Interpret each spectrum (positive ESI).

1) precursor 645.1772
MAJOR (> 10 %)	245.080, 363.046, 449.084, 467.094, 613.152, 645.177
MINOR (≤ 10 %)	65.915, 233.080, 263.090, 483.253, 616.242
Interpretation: Ion C29H34NaO15+, likely [M+Na]+ of C29H34O15; structure open. Likely class: Flavonoids. Estimated probability 0.94. RT = 329 s

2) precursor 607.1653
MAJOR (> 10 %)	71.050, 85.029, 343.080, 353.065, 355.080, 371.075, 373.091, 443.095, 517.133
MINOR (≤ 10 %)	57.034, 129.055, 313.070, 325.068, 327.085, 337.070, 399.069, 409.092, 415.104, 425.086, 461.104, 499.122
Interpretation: Ion C28H31O15+, likely [M+H]+ of C28H30O15; structure open. Likely class: Flavonoids. Estimated probability 0.92. RT = 330 s

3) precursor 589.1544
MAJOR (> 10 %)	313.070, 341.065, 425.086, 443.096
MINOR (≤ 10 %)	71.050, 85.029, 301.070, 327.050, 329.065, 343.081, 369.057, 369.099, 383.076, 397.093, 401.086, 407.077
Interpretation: Ion C28H29O14+, likely [M+H]+ of C28H28O14; structure open. Likely class: Flavonoids. Estimated probability 0.77. RT = 330 s

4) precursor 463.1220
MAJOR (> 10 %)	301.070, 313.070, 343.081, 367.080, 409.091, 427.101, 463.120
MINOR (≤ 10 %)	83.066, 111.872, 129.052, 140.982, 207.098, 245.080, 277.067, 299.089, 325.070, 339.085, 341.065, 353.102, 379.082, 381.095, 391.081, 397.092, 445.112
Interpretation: Swertiajaponin, C22H22O11, [M+H]+, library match (level 2). SMILES COc1cc2oc(-c3ccc(O)c(O)c3)cc(=O)c2c(O)c1C1OC(CO)C(O)C(O)C1O Could also be Isoscoparin (COc1cc(-c2cc(=O)c3c(O)c(C4OC(CO)C(O)C(O)C4O)c(O)cc3o2)ccc1O). Belongs to Flavonoids. RT = 330 s

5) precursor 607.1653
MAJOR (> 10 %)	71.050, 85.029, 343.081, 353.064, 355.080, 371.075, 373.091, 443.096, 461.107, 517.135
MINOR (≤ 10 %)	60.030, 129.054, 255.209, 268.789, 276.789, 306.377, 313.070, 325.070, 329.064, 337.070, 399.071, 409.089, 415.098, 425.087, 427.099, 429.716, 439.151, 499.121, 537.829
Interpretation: Ion C28H31O15+, likely [M+H]+ of C28H30O15; structure open. Likely class: Flavonoids. Estimated probability 0.92. RT = 331 s

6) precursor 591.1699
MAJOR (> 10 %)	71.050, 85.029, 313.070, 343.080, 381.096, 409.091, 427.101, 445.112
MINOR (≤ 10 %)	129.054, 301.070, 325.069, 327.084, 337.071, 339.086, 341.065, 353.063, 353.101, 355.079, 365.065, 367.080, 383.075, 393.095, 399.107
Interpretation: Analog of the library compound (CC1OC(c2c(O)cc3oc(-c4ccc(O)cc4)cc(=O)c3c2O)C(OC2OC(C)C(O)C(O)C2O)C(O)C1=O); mass difference +30.0106, +CH2O. That gives C28H30O14 ([M+H]+). Treat the relationship as a lead only. RT = 332 s

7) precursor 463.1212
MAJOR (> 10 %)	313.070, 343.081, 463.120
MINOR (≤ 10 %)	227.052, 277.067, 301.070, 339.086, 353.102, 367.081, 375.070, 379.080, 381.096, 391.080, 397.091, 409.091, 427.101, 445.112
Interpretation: C22H22O11, seen as [M+H]+. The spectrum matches Swertiajaponin, COc1cc2oc(-c3ccc(O)c(O)c3)cc(=O)c2c(O)c1C1OC(CO)C(O)C(O)C1O (MSI level 2). The isomer Isoscoparin (COc1cc(-c2cc(=O)c3c(O)c(C4OC(CO)C(O)C(O)C4O)c(O)cc3o2)ccc1O) fits about as well. Belongs to Phenylpropanoids and polyketides / Flavonoids. RT = 332 s

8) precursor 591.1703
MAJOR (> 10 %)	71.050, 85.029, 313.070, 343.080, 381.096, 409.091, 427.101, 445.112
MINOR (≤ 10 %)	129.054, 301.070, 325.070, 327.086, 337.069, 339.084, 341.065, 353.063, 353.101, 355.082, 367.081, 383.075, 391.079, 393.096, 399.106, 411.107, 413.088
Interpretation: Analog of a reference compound (CC1OC(c2c(O)cc3oc(-c4ccc(O)cc4)cc(=O)c3c2O)C(OC2OC(C)C(O)C(O)C2O)C(O)C1=O); mass difference +30.0106, +CH2O. Formula C28H30O14, [M+H]+. The scaffold is a hypothesis. RT = 333 s

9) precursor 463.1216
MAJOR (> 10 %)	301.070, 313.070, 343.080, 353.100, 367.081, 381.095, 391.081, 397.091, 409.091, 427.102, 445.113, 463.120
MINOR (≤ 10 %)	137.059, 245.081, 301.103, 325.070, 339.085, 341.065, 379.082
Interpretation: [M+H]+ of Swertiajaponin (C22H22O11); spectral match. COc1cc2oc(-c3ccc(O)c(O)c3)cc(=O)c2c(O)c1C1OC(CO)C(O)C(O)C1O The isomer Isoscoparin (COc1cc(-c2cc(=O)c3c(O)c(C4OC(CO)C(O)C(O)C4O)c(O)cc3o2)ccc1O) fits about as well. Compound class: Phenylpropanoids and polyketides > Flavonoids. RT = 333 s

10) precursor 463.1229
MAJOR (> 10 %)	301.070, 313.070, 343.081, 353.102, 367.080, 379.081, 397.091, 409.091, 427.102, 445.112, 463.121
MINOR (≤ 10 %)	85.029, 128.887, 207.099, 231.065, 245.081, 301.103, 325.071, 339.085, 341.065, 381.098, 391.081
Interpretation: Ion formula C22H23O11+; adduct and structure open. Likely class: Flavonoids. Estimated probability 1.00. RT = 334 s

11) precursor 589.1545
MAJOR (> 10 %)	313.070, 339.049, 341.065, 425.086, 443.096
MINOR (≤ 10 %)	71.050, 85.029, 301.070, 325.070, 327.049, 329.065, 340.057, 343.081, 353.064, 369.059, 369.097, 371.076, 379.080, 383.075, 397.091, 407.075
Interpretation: Ion C28H29O14+, likely [M+H]+ of C28H28O14; structure open. Likely class: Flavonoids. Estimated probability 0.77. RT = 335 s

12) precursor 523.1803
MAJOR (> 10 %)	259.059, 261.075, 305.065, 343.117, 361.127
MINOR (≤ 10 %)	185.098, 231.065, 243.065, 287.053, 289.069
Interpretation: Ion formula C25H31O12+; adduct and structure open. Estimated probability 0.99. RT = 337 s

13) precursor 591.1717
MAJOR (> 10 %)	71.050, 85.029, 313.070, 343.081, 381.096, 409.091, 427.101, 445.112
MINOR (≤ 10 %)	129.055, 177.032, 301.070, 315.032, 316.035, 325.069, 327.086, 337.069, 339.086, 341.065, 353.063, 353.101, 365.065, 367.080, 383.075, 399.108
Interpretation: Ion C28H31O14+, likely [M+H]+ of C28H30O14; structure open. Likely class: Flavonoids. Estimated probability 0.93. RT = 337 s.
Possible structures for C28H30O14 [M+H]+ (probability): COc1cc(-c2cc(=O)c3c(O)c(C4OC(C)C(O)C(=O)C4OC4OC(C)C(O)C(O)C4O)c(O)cc3o2)ccc1O (in silico) 12%; not listed 88%

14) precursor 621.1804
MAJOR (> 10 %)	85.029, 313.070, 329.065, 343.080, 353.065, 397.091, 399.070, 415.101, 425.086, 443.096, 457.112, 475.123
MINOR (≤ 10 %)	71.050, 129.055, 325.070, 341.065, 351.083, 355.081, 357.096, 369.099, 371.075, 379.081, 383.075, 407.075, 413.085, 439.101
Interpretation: Ion C29H33O15+, likely [M+H]+ of C29H32O15; structure open. Likely class: Flavonoids. Estimated probability 0.96. RT = 338 s

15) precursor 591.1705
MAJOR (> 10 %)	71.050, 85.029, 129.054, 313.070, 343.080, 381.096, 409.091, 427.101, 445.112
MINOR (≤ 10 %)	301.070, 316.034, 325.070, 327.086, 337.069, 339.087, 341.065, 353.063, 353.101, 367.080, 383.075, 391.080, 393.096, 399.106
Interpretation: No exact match. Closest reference: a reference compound, CC1OC(c2c(O)cc3oc(-c4ccc(O)cc4)cc(=O)c3c2O)C(OC2OC(C)C(O)C(O)C2O)C(O)C1=O ([M+H]+ 561.1603), shifted by +30.0106 (+CH2O). Formula C28H30O14, [M+H]+. The scaffold is a hypothesis. RT = 339 s

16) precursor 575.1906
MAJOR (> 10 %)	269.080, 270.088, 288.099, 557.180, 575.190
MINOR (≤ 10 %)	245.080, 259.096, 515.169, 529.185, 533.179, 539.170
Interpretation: Ion formula C32H31O10+; adduct and structure open. Estimated probability 0.99. RT = 339 s

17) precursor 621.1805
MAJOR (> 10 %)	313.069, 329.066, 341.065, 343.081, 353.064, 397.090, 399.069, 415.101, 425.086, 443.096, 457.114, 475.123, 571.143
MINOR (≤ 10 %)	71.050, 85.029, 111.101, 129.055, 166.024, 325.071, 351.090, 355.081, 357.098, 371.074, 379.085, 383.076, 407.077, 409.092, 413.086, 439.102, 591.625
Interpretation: Ion C29H33O15+, likely [M+H]+ of C29H32O15; structure open. Likely class: Flavonoids. Estimated probability 0.96. RT = 339 s

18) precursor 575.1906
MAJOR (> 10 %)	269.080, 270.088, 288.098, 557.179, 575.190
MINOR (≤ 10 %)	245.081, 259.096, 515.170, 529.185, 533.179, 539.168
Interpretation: Ion formula C32H31O10+; adduct and structure open. Estimated probability 0.99. RT = 340 s

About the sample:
Organism: Senna alexandrina
Instrument: Orbitrap Fusion
Material: flower
Setting: botanical garden, adult live plants
Dataset: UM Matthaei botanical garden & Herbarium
